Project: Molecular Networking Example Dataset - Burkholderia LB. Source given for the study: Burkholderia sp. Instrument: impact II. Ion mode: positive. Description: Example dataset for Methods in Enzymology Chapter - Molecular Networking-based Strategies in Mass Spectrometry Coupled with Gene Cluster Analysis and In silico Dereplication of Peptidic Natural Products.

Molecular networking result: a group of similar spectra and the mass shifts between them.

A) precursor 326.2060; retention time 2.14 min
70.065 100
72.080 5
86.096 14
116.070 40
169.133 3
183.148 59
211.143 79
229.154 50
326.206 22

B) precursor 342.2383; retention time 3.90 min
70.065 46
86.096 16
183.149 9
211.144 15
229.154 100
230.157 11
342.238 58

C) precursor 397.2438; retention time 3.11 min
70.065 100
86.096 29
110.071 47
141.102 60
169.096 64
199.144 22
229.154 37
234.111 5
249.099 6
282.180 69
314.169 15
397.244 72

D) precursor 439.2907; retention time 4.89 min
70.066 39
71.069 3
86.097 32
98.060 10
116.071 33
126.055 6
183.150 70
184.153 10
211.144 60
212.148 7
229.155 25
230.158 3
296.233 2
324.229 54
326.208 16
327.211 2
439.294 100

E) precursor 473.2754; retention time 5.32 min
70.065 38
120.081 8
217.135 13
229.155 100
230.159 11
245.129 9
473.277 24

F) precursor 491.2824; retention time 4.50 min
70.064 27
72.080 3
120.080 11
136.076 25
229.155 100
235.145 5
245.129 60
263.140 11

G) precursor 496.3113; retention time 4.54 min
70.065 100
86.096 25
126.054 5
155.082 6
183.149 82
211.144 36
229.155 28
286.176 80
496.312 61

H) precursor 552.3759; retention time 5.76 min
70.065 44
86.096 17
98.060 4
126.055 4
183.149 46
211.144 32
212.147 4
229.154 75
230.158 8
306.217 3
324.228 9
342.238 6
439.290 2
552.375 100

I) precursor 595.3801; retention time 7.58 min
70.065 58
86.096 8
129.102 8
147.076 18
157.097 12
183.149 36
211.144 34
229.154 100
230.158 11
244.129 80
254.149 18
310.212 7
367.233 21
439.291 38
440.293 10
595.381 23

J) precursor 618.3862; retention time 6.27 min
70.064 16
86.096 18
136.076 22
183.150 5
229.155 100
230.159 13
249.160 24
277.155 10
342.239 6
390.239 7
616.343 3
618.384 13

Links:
H vs B: delta m/z 210.138, +C11H18N2O2
E vs B: delta m/z 131.037, +C8H5NO
H vs D: delta m/z 113.085, +C6H11NO
H vs A: delta m/z 226.170, +C12H22N2O2
J vs H: delta m/z 66.010, +C4H2O
H vs G: delta m/z 56.065, +C4H8
I vs H: delta m/z 43.004, +CHNO
F vs E: delta m/z 18.007, +H2O
D vs C: delta m/z 42.047, +C3H6

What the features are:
B: diprotin A, C17H31N3O4, [M+H]+, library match (level 2). SMILES CCC(C)C(N)C(=O)N1CCCC1C(=O)NC(C(=O)O)C(C)CC Stereochemistry is not determined. (Organic acids and derivatives / Carboxylic acids and derivatives)
H: Likely formula C28H49N5O6 ([M+H]+, ion C28H50N5O6+). Likely class: Carboxylic acids and derivatives.
E: Composition C25H37N4O5+; not identified further. Likely class: Polypeptides.
D: Likely formula C22H38N4O5 ([M+H]+, ion C22H39N4O5+). Likely class: Polypeptides. Confidence 0.98.
A: Likely formula C16H27N3O4 ([M+H]+, ion C16H28N3O4+). Likely class: Carboxylic acids and derivatives.
J: Likely formula C32H51N5O7 ([M+H]+, ion C32H52N5O7+). Likely class: Polypeptides.
G: Peaks explained: 183.149 C10H19N2O+, 70.065 C4H8N+. Likely formula C24H41N5O6 ([M+H]+, ion C24H42N5O6+). Likely class: Polypeptides. Confidence 0.97.
I: Likely formula C29H50N6O7 ([M+H]+, ion C29H51N6O7+).
F: Composition C25H39N4O6+; not identified further.
C: Likely formula C19H32N4O5 ([M+H]+, ion C19H33N4O5+). Likely class: Polypeptides. Confidence 0.97.
